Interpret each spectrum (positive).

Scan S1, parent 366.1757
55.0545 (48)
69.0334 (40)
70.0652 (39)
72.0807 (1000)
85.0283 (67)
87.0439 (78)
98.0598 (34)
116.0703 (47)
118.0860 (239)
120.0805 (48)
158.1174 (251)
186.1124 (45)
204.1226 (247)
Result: Composition C15H28NO9+; not identified further. CE 27.5.
Peaks:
204.1226 C9H18NO4+
186.1124 C9H16NO3+
158.1174 C8H16NO2+
120.0805 C8H10N+
118.0860 C5H12NO2+
116.0703 C5H10NO2+
87.0439 C4H7O2+
85.0283 C4H5O2+
72.0807 C4H10N+
69.0334 C4H5O+
55.0545 C4H7+

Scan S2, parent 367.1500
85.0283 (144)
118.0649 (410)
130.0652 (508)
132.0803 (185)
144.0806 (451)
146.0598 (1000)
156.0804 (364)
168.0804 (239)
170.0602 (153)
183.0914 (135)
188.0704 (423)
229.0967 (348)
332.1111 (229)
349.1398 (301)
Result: [M+H]+ of C17H22N2O7. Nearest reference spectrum 1-beta-D-Glucopyranosyl-L-tryptophan, NC(Cc1cn(C2OC(CO)C(O)C(O)C2O)c2ccccc12)C(=O)O; the fit is partial, so an isomer is as likely. CE 27.5.
Peaks:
229.0967 C13H13N2O2+
188.0704 C11H10NO2+
183.0914 C12H11N2+
170.0602 C11H8NO+
168.0804 C12H10N+
156.0804 C11H10N+
146.0598 C9H8NO+
144.0806 C10H10N+
132.0803 C9H10N+
130.0652 C9H8N+
118.0649 C8H8N+
85.0283 C4H5O2+

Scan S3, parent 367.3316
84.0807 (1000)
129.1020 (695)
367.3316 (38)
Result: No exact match. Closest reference: Lys-C16:0, CCCCCCCCCCCCCCCC(=O)NC(CCCCN)C(=O)O ([M+H]+ 385.3425), shifted by -18.0106 (-H2O). (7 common, 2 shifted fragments) That gives C22H43N2O2+. Suggests water lost: an anhydro form, or an in-source dehydration ion of the same compound. The link is tentative. CE 27.5.
Peaks:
367.3316 C22H43N2O2+ precursor
129.1020 C6H13N2O+
84.0807 C5H10N+

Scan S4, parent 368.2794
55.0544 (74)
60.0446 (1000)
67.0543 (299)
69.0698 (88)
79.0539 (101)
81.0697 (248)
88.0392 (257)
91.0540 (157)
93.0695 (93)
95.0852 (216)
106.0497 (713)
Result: Composition C21H38NO4+; not identified further. CE 27.5.
Peaks:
106.0497 C3H8NO3+
95.0852 C7H11+
93.0695 C7H9+
91.0540 C7H7+
88.0392 C3H6NO2+
81.0697 C6H9+
79.0539 C6H7+
69.0698 C5H9+
67.0543 C5H7+
60.0446 C2H6NO+
55.0544 C4H7+

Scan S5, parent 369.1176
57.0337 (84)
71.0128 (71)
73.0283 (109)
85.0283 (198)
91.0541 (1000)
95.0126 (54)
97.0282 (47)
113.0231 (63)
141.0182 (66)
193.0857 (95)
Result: Composition C17H21O9+; not identified further. CE 27.5.
Peaks:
193.0857 C11H13O3+
141.0182 C6H5O4+
113.0231 C5H5O3+
97.0282 C5H5O2+
95.0126 C5H3O2+
91.0541 C7H7+
85.0283 C4H5O2+
73.0283 C3H5O2+
71.0128 C3H3O2+
57.0337 C3H5O+

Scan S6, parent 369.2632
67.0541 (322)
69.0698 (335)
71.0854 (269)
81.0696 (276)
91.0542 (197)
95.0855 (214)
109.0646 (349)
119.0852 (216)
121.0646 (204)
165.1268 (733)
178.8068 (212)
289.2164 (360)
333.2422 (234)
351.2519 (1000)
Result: Composition C21H37O5+; not identified further. CE 27.5.
Peaks:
351.2519 C21H35O4+
333.2422 C21H33O3+
289.2164 C19H29O2+
165.1268 C11H17O+
121.0646 C8H9O+
119.0852 C9H11+
109.0646 C7H9O+
95.0855 C7H11+
91.0542 C7H7+
81.0696 C6H9+
71.0854 C5H11+
69.0698 C5H9+
67.0541 C5H7+

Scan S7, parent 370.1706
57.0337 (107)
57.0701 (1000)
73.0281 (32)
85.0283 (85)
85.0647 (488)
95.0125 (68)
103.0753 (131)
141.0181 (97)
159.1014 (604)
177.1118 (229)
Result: C14H28NO10+; most likely C14H24O10 as [M+NH4]+. No structure assigned. CE 27.5.
Peaks:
177.1118 C8H17O4+
159.1014 C8H15O3+
141.0181 C6H5O4+
103.0753 C5H11O2+
95.0125 C5H3O2+
85.0647 C5H9O+
85.0283 C4H5O2+
57.0701 C4H9+
57.0337 C3H5O+

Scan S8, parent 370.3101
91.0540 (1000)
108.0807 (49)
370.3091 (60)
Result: Composition C25H40NO+; not identified further. CE 27.5.
Peaks:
370.3091 C25H40NO+ precursor
108.0807 C7H10N+
91.0540 C7H7+

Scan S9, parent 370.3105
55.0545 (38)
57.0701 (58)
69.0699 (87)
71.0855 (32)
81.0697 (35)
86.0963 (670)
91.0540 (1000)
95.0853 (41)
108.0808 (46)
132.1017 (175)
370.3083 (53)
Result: Composition C25H40NO+; not identified further. CE 27.5.
Peaks:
370.3083 C25H40NO+ precursor
108.0808 C7H10N+
95.0853 C7H11+
91.0540 C7H7+
86.0963 C5H12N+
69.0699 C5H9+
57.0701 C4H9+

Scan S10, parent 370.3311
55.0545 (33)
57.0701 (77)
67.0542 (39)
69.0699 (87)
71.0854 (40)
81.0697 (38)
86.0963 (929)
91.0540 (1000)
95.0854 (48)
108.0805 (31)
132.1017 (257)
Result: C22H44NO3+; most likely C22H43NO3 as [M+H]+. No structure assigned. Likely class: Carboxylic acids and derivatives. CE 27.5.
Peaks:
132.1017 C6H14NO2+
95.0854 C7H11+
91.0540 C7H7+
86.0963 C5H12N+
71.0854 C5H11+
69.0699 C5H9+
57.0701 C4H9+
Structure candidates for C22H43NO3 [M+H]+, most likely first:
Leu-C16:0, CCCCCCCCCCCCCCCC(=O)NC(CC(C)C)C(=O)O, p=30%
N-Palmitoyl isoleucine, CCCCCCCCCCCCCCCC(=O)NC(C(=O)O)C(C)CC, p=9%
other, p=61%

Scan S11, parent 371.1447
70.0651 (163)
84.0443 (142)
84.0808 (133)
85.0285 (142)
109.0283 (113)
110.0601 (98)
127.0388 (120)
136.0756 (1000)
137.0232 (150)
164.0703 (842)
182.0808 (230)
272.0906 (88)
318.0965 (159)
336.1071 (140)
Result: Best ion formula, uncertain: C16H23N2O8+. CE 27.5.
Peaks:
336.1071 C16H18NO7+
318.0965 C16H16NO6+
272.0906 C15H14NO4+
182.0808 C9H12NO3+
164.0703 C9H10NO2+
137.0232 C7H5O3+
136.0756 C8H10NO+
127.0388 C6H7O3+
110.0601 C6H8NO+
109.0283 C6H5O2+
85.0285 C4H5O2+
84.0808 C5H10N+
84.0443 C4H6NO+
70.0651 C4H8N+

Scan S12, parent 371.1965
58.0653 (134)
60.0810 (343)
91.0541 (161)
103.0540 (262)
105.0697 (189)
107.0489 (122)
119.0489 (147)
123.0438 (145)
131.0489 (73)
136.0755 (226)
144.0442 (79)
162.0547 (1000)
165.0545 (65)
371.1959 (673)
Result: Composition C21H27N2O4+; not identified further. CE 27.5.
Peaks:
371.1959 C21H27N2O4+ precursor
165.0545 C9H9O3+
162.0547 C9H8NO2+
144.0442 C9H6NO+
136.0755 C8H10NO+
131.0489 C9H7O+
123.0438 C7H7O2+
119.0489 C8H7O+
107.0489 C7H7O+
105.0697 C8H9+
103.0540 C8H7+
91.0541 C7H7+
60.0810 C3H10N+
58.0653 C3H8N+

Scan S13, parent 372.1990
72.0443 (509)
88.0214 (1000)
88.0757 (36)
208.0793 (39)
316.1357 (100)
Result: C22H30NO2S+; most likely C22H29NO2S as [M+H]+. No structure assigned. CE 27.5.
Peaks:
316.1357 C18H22NO2S+
88.0214 C3H6NS+
72.0443 C3H6NO+

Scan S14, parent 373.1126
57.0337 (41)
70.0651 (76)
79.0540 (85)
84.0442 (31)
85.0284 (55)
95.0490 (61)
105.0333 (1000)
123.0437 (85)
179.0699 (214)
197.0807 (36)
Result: Level 2: 6-(3-benzoyloxy-2-hydroxypropoxy)-3,4,5-trihydroxyoxane-2-carboxylic acid | C16H20O10 | [M+H]+ | C(=O)(O)C1OC(OCC(O)COC(=O)c2ccccc2)C(O)C(O)C1O Isomers are not excluded. CE 27.5.
Peaks:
197.0807 C10H13O4+
179.0699 C10H11O3+
123.0437 C7H7O2+
105.0333 C7H5O+
95.0490 C6H7O+
85.0284 C4H5O2+
79.0540 C6H7+

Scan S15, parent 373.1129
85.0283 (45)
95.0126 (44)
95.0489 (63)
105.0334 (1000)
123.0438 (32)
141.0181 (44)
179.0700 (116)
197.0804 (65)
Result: C16H20O10, seen as [M+H]+. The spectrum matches 6-(3-benzoyloxy-2-hydroxypropoxy)-3,4,5-trihydroxyoxane-2-carboxylic acid, O=C(OCC(O)COC1OC(C(=O)O)C(O)C(O)C1O)c1ccccc1 (MSI level 2). Stereochemistry is not determined. CE 27.5.
Peaks:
197.0804 C10H13O4+
179.0700 C10H11O3+
141.0181 C6H5O4+
123.0438 C7H7O2+
105.0334 C7H5O+
95.0489 C6H7O+
95.0126 C5H3O2+
85.0283 C4H5O2+

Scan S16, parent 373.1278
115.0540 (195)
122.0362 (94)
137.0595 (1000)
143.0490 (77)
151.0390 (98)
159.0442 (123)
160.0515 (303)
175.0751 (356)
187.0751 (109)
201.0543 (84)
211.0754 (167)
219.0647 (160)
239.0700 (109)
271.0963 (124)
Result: Composition C20H21O7+; not identified further. CE 27.5.
Peaks:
271.0963 C16H15O4+
239.0700 C15H11O3+
219.0647 C12H11O4+
211.0754 C14H11O2+
201.0543 C12H9O3+
187.0751 C12H11O2+
175.0751 C11H11O2+
160.0515 C10H8O2+•
159.0442 C10H7O2+
151.0390 C8H7O3+
143.0490 C10H7O+
137.0595 C8H9O2+
115.0540 C9H7+

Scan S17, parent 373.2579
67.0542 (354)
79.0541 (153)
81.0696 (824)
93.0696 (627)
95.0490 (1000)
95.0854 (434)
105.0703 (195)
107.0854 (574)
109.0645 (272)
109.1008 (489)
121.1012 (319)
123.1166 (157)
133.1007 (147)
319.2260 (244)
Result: Best ion formula, uncertain: C20H37O6+. CE 27.5.
Peaks:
319.2260 C20H31O3+
133.1007 C10H13+
123.1166 C9H15+
121.1012 C9H13+
109.1008 C8H13+
109.0645 C7H9O+
107.0854 C8H11+
105.0703 C8H9+
95.0854 C7H11+
95.0490 C6H7O+
93.0696 C7H9+
81.0696 C6H9+
79.0541 C6H7+
67.0542 C5H7+

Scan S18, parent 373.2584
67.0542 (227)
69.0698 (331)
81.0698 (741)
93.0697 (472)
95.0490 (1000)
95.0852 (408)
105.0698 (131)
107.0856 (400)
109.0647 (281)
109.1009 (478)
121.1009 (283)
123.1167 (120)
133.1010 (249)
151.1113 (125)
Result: Best ion formula, uncertain: C20H37O6+. CE 27.5.
Peaks:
151.1113 C10H15O+
133.1010 C10H13+
123.1167 C9H15+
121.1009 C9H13+
109.1009 C8H13+
109.0647 C7H9O+
107.0856 C8H11+
105.0698 C8H9+
95.0852 C7H11+
95.0490 C6H7O+
93.0697 C7H9+
81.0698 C6H9+
69.0698 C5H9+
67.0542 C5H7+

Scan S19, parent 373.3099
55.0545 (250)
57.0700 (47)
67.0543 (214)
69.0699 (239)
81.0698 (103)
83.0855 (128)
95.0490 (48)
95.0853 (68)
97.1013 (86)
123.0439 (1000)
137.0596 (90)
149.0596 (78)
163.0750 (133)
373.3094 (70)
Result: Precursor ion composition C25H41O2+; no structure assigned. CE 27.5.
Peaks:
373.3094 C25H41O2+ precursor
163.0750 C10H11O2+
149.0596 C9H9O2+
137.0596 C8H9O2+
123.0439 C7H7O2+
97.1013 C7H13+
95.0853 C7H11+
95.0490 C6H7O+
83.0855 C6H11+
81.0698 C6H9+
69.0699 C5H9+
67.0543 C5H7+
57.0700 C4H9+
55.0545 C4H7+

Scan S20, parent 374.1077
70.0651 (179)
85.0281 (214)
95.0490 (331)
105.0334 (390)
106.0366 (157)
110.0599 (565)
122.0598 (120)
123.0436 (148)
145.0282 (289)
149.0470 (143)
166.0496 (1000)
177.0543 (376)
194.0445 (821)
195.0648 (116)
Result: Level 4: C15H20NO10+. CE 27.5.
Peaks:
195.0648 C10H11O4+
194.0445 C9H8NO4+
177.0543 C10H9O3+
166.0496 C8H8NO3+
145.0282 C9H5O2+
123.0436 C7H7O2+
105.0334 C7H5O+
95.0490 C6H7O+
85.0281 C4H5O2+

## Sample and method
Species named by the depositors: Triticum aestivum
MS platform: Q Exactive
Title: Reference metabolome of Triticum aestivum, several tissues, redundant spectra removed
